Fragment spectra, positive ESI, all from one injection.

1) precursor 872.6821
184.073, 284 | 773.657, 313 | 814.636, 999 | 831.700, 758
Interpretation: No annotation. Observed at 7.4 min.

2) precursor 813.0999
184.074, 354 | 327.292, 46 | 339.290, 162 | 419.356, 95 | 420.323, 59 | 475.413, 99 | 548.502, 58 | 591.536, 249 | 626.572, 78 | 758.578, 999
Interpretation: No confident match or formula. Observed at 8.1 min.

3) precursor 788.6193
125.000, 21 <C2H6O4P+> | 184.073, 330 <C5H15NO4P+> | 184.856, 18 | 184.962, 17 | 185.067, 17 | 524.373, 24 <C26H55NO7P+> | 786.107, 67 | 788.618, 999 <C44H87NO8P+ precursor>
Interpretation: phosphatidylcholine; PC 36:1; C44H86NO8P; [M+H]+. Observed at 7.2 min.

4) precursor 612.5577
313.274, 608 <C19H37O3+> | 339.290, 608 <C21H39O3+> | 577.521, 999 <C37H69O4+ (H2O + NH3 lost)> | 595.533, 114 <C37H71O5+ (NH3 lost)> | 612.558, 309 <C37H74NO5+ precursor>
Interpretation: DG 16:0_18:1, C37H70O5, [M+NH4]+; diacylglycerol by its class-specific fragments. Observed at 7.9 min.

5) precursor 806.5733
125.000, 24 <C2H6O4P+> | 184.073, 279 <C5H15NO4P+> | 184.856, 21 | 184.965, 14 | 185.065, 21 | 185.168, 15 | 496.342, 22 | 550.331, 12 <C30H49NO6P+> | 804.004, 73 | 806.571, 999 <C46H81NO8P+ precursor>
Interpretation: Lipid: PC 38:6 (C46H80NO8P, [M+H]+). Sum composition; the individual chains are not resolved. Observed at 6.1 min.

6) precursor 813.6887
124.999, 26 <C2H6O4P+> | 184.072, 361 <C5H15NO4P+> | 184.856, 29 | 185.065, 22 | 626.588, 21 | 750.581, 29 | 795.676, 117 <C47H92N2O5P+ (H2O lost)> | 809.655, 43 | 811.095, 64 | 813.684, 999 <C47H94N2O6P+ precursor>
Interpretation: sphingomyelin; SM 42:2;O2; C47H93N2O6P; [M+H]+. Sum composition; the individual chains are not resolved. Observed at 7.6 min.

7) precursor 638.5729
265.252, 42 <C18H33O+> | 339.289, 900 <C21H39O3+> | 577.522, 41 <C37H69O4+ (C2H7NO lost)> | 603.535, 999 <C39H71O4+ (H2O + NH3 lost)> | 621.548, 173 <C39H73O5+ (NH3 lost)> | 633.490, 43 | 638.573, 502 <C39H76NO5+ precursor>
Interpretation: DG 18:1_18:1, C39H72O5, [M+NH4]+; diacylglycerol by its class-specific fragments. Chain lengths come from the fragments; sn-positions and double-bond positions are open. Observed at 8.0 min.

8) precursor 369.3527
133.100, 35 <C10H13+> | 135.116, 67 <C10H15+> | 147.116, 114 <C11H15+> | 149.132, 45 <C11H17+> | 161.132, 122 <C12H17+> | 175.148, 57 <C13H19+> | 215.179, 35 <C16H23+> | 243.210, 45 <C18H27+> | 259.242, 31 <C19H31+> | 369.353, 999 <C27H45+ precursor>
Interpretation: The ion is C27H45+. Observed at 5.9 min.

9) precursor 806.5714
184.073, 683 <C5H15NO4P+> | 799.665, 999 | 806.580, 82
Interpretation: Fragments are those of a phosphatidylcholine. Mass fits PC 38:6, C46H80NO8P, as [M+H]+. Observed at 7.3 min.

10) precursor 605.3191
215.143, 128 <C15H19O+> | 223.051, 179 <C11H12O3P+> | 271.206, 313 <C19H27O+> | 279.114, 431 | 297.126, 145 | 335.177, 473 <C19H28O3P+> | 343.087, 115 | 493.192, 141 | 549.255, 192 | 605.317, 999 <C33H51O6P2+ precursor>
Interpretation: Formula C33H50O6P2, ion [M+H]+. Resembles Bis (2,4-di-tert-butylphenyl) pentaerythritol diphosphite (c1(C(C)(C)C)cc(C(C)(C)C)ccc1OP1OCC2(COP(Oc3ccc(C(C)(C)C)cc3C(C)(C)C)OC2)CO1) but not peak for peak; possibly an isomer. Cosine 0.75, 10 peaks. Observed at 7.2 min.

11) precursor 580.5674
236.237, 72 <C16H30N+> | 250.253, 123 <C17H32N+> | 264.268, 426 <C18H34N+> | 282.278, 63 <C18H36NO+> | 292.301, 73 <C20H38N+> | 301.141, 346 | 302.144, 326 | 449.340, 580 | 544.549, 92 <C37H70NO+ (2 H2O lost)> | 562.557, 999 <C37H72NO2+ (H2O lost)>
Interpretation: Fragments are those of a ceramide. Mass fits Cer 18:1;O2/19:0, C37H73NO3, as [M+H]+. Observed at 7.7 min.

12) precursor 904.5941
341.305, 58 <C21H41O3+> | 627.534, 999 <C41H71O4+> | 836.555, 42 | 887.567, 220 <C47H84O13P+ (NH3 lost)> | 904.593, 215 <C47H87NO13P+ precursor>
Interpretation: [M+NH4]+ of PI 38:4, C47H83O13P (rule-based lipid annotation). Observed at 5.9 min.

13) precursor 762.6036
125.000, 20 <C2H6O4P+> | 184.073, 436 <C5H15NO4P+> | 759.643, 38 | 760.177, 46 | 762.604, 999 <C42H85NO8P+ precursor>
Interpretation: PC 34:0, C42H84NO8P, [M+H]+; phosphatidylcholine by its class-specific fragments. Observed at 7.1 min.

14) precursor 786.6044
86.097, 19 <C5H12N+> | 125.000, 46 <C2H6O4P+> | 184.073, 397 <C5H15NO4P+> | 184.855, 43 | 184.965, 19 | 185.064, 21 | 524.373, 44 <C26H55NO7P+> | 603.538, 19 | 784.100, 135 | 786.602, 999 <C44H85NO8P+ precursor>
Interpretation: [M+H]+ of PC 36:2, C44H84NO8P (rule-based lipid annotation). Sum composition; the individual chains are not resolved. Observed at 6.7 min.

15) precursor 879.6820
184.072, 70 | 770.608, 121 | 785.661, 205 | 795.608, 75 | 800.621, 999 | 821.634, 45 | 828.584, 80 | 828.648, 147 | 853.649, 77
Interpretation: Not annotated. Observed at 7.1 min.

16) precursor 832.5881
184.073, 162 <C5H15NO4P+> | 623.508, 9 | 645.490, 72 | 769.484, 67 | 828.557, 175 | 832.587, 999 <C48H83NO8P+ precursor>
Interpretation: PC 40:7, C48H82NO8P, [M+H]+; phosphatidylcholine by its class-specific fragments. Observed at 6.0 min.

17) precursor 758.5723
86.097, 19 <C5H12N+> | 124.999, 47 <C2H6O4P+> | 184.072, 381 <C5H15NO4P+> | 184.855, 39 | 185.063, 44 | 185.168, 24 | 496.341, 49 <C24H51NO7P+> | 575.506, 19 | 756.157, 110 | 758.569, 999 <C42H81NO8P+ precursor>
Interpretation: PC 34:2, C42H80NO8P, [M+H]+; phosphatidylcholine by its class-specific fragments. Observed at 6.1 min.

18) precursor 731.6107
124.999, 40 | 184.072, 545 <C5H15NO4P+> | 184.855, 31 | 184.961, 33 | 185.167, 24 | 713.597, 106 <C41H82N2O5P+ (H2O lost)> | 718.580, 24 | 719.590, 32 | 729.278, 52 | 731.606, 999 <C41H84N2O6P+ precursor>
Interpretation: Fragments are those of a sphingomyelin. Mass fits SM 36:1;O2, C41H83N2O6P, as [M+H]+. Sum composition; the individual chains are not resolved. Observed at 6.4 min.

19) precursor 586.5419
313.274, 550 <C19H37O3+> | 551.504, 999 <C35H67O4+ (H2O + NH3 lost)> | 569.515, 42 <C35H69O5+ (NH3 lost)> | 586.542, 193 <C35H72NO5+ precursor>
Interpretation: DG 16:0_16:0, C35H68O5, [M+NH4]+; diacylglycerol by its class-specific fragments. Observed at 7.9 min.

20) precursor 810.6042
125.000, 35 <C2H6O4P+> | 184.073, 370 <C5H15NO4P+> | 184.856, 33 | 185.065, 39 | 185.168, 18 | 524.374, 39 <C26H55NO7P+> | 526.332, 16 | 808.024, 107 | 810.603, 999 <C46H85NO8P+ precursor>
Interpretation: Fragments are those of a phosphatidylcholine. Mass fits PC 38:4, C46H84NO8P, as [M+H]+. Sum composition; the individual chains are not resolved. Observed at 6.7 min.

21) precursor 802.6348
184.073, 517 <C5H15NO4P+> | 185.075, 62 | 575.503, 143 <C37H67O4+> | 631.570, 42 | 748.621, 294 <C42H87NO7P+ (C3H2O lost)> | 772.625, 999 <C44H87NO7P+ (CH2O lost)>
Interpretation: Level 3: PC 37:1 | C45H88NO8P | [M+H]+. Observed at 7.5 min.

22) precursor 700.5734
252.265, 94 | 264.271, 611 | 282.279, 150 <C18H36NO+> | 502.496, 141 <C34H64NO+> | 520.505, 558 <C34H66NO2+> | 538.523, 79 <C34H68NO3+> | 682.563, 999 <C40H76NO7+ (H2O lost)> | 700.579, 254 <C40H78NO8+ precursor>
Interpretation: HexCer 18:1;O2/16:0, C40H77NO8, [M+H]+; hexosylceramide by its class-specific fragments. Observed at 6.1 min.

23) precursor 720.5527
184.073, 999 <C5H15NO4P+> | 185.076, 230 | 186.077, 182 | 681.476, 490 | 698.501, 213
Interpretation: phosphatidylcholine; PC 31:0; C39H78NO8P; [M+H]+. Observed at 6.1 min.

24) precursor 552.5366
252.269, 203 <C17H34N+> | 264.269, 999 <C18H34N+> | 270.280, 57 <C17H36NO+> | 282.280, 301 <C18H36NO+> | 504.518, 112 | 516.516, 333 <C35H66NO+ (2 H2O lost)> | 534.526, 994 <C35H68NO2+ (H2O lost)> | 552.537, 299 <C35H70NO3+ precursor>
Interpretation: Fragments are those of a ceramide. Mass fits Cer 18:1;O2/17:0, C35H69NO3, as [M+H]+. Double-bond positions are not determined. Observed at 7.1 min.

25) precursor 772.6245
184.072, 354 <C5H15NO4P+> | 313.274, 69 <C19H37O3+> | 337.274, 64 <C21H37O3+> | 339.288, 25 <C21H39O3+> | 575.504, 308 <C37H67O4+> | 610.541, 55 | 631.565, 35 <C41H75O4+> | 748.623, 529 | 772.622, 999 <C44H87NO7P+ precursor>
Interpretation: Level 3: PC O-36:2 | C44H86NO7P | [M+H]+. May be an in-source fragment of scan 21. Observed at 7.5 min.

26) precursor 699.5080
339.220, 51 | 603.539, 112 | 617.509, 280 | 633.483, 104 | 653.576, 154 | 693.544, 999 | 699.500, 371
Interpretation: No confident match or formula. Observed at 8.0 min.

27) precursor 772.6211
184.073, 361 <C5H15NO4P+> | 631.559, 26 | 762.606, 228 | 772.621, 999 <C44H87NO7P+ precursor>
Interpretation: Lipid: PC O-36:2 (C44H86NO7P, [M+H]+). Observed at 7.1 min.

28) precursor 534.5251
252.268, 63 <C17H34N+> | 264.269, 623 <C18H34N+> | 282.280, 96 <C18H36NO+> | 504.514, 30 <C34H66NO+ (CH2O lost)> | 516.515, 105 <C35H66NO+ (H2O lost)> | 534.526, 999 <C35H68NO2+ precursor>
Interpretation: The ion is C35H68NO2+. Observed at 7.1 min.

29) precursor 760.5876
125.000, 27 <C2H6O4P+> | 184.073, 405 <C5H15NO4P+> | 184.856, 24 | 184.962, 17 | 185.066, 21 | 496.342, 24 <C24H51NO7P+> | 756.559, 40 | 758.165, 67 | 760.587, 999 <C42H83NO8P+ precursor>
Interpretation: phosphatidylcholine; PC 34:1; C42H82NO8P; [M+H]+. Observed at 6.5 min.

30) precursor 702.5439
339.288, 152 <C21H39O3+> | 364.262, 72 | 561.521, 49 <C37H69O3+> | 574.519, 999 <C37H68NO3+> | 610.590, 778 | 702.543, 439 <C39H77NO7P+ precursor>
Interpretation: Likely formula C39H76NO7P ([M+H]+, ion C39H77NO7P+). Observed at 7.1 min.

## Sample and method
Sample metadata: run type: pooled QC; method: QTOF positive mode
Data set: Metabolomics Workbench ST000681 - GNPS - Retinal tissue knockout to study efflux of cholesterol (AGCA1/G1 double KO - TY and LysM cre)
